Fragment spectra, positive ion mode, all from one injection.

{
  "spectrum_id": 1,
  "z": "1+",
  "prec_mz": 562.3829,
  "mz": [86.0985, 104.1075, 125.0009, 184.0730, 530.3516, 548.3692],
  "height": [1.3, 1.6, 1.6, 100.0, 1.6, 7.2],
  "ion": ["", "", "", "C5H15NO4P+", "", ""]
}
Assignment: Likely formula C29H56NO7P ([M+H]+, ion C29H57NO7P+). Class: Glycerophospholipids. Estimated probability 0.91. RT = 2.7 min

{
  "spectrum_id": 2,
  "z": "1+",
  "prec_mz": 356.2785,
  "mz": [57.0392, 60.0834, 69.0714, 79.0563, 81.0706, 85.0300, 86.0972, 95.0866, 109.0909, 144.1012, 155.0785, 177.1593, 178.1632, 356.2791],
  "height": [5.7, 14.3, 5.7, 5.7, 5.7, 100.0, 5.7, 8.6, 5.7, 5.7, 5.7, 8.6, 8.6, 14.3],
  "ion": ["", "", "C5H9+", "C6H7+", "C6H9+", "C4H5O2+", "C5H12N+", "C7H11+", "", "", "", "", "", "C20H38NO4+ (precursor)"]
}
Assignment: The ion is C20H38NO4+. Class: Fatty Acyls. Estimated probability 0.93. RT = 2.7 min

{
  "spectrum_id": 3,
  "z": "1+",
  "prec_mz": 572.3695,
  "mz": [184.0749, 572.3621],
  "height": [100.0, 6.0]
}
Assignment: The ion is C28H56NNaO7P+. Class: Glycerophospholipids. Another ion of the same compound would help confirm this. Estimated probability 0.94. RT = 2.7 min

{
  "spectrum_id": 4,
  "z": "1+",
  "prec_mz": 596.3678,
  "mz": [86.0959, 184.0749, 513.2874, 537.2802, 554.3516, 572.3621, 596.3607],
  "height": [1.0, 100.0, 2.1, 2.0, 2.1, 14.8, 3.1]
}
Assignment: The ion is C30H56NNaO7P+. Class: Glycerophospholipids. Another ion of the same compound would help confirm this. Estimated probability 0.96. RT = 2.7 min

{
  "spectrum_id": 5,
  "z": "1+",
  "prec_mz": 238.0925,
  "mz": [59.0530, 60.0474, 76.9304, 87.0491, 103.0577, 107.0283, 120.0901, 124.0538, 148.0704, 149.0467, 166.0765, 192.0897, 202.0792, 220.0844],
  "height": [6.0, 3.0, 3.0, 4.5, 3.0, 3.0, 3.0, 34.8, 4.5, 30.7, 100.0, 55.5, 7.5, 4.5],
  "ion": ["", "", "", "", "", "", "", "", "", "C6H5N4O+ (loss of C3H7NO2)", "", "C8H10N5O+ (loss of CH2O2)", "", "C9H10N5O2+ (loss of H2O)"]
}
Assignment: Likely formula C9H11N5O3 ([M+H]+, ion C9H12N5O3+). Estimated probability 0.90. RT = 2.7 min

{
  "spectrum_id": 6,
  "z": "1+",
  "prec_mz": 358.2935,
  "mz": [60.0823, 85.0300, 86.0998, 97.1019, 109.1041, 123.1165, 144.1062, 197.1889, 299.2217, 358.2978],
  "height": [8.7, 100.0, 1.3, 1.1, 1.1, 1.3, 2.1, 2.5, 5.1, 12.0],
  "ion": ["C3H10N+", "C4H5O2+", "", "", "", "", "", "", "C17H31O4+ (loss of C3H9N)", "C20H40NO4+ (precursor)"]
}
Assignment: Level 3: CAR 13:0 | C20H39NO4 | [M+H]+. RT = 2.7 min

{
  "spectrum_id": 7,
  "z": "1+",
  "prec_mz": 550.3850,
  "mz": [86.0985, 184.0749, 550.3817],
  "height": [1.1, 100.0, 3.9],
  "ion": ["", "C5H15NO4P+", ""]
}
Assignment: Lipid LPC 20:1 (C28H56NO7P, [M+H]+); chains and positions are not fixed. Estimated probability 0.91. RT = 2.7 min

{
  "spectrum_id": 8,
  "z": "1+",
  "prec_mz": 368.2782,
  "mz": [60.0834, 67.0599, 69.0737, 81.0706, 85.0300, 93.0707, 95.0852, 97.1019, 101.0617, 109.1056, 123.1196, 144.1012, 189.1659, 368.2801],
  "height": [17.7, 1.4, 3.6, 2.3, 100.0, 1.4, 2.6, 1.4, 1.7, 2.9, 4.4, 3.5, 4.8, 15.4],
  "ion": ["", "", "", "", "C4H5O2+", "", "", "", "", "", "", "", "C14H21+", "C21H38NO4+ (precursor)"]
}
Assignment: The ion is C21H38NO4+. Class: Fatty Acyls. Estimated probability 1.00. RT = 2.7 min

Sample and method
Source: Haliotis discus hannai
Instrument: ABI Sciex 5600 TripleTOF
This injection: treatment: 31 °C acute heat for 3 hours; acclimation: 30 °C for 62 days; material: hepatopancreas; method: positive ion mode, HILIC; heat exposure: group H exposure to 31°C for 3hours; chromatography: HILIC; Acquity UPLC BEH Amide (100 x 2.1mm, 1.7µm)
Project: Metabolomics Adaptation of Juvenile Pacific Abalone Haliotis discus hannai to Heat Stress
Accession: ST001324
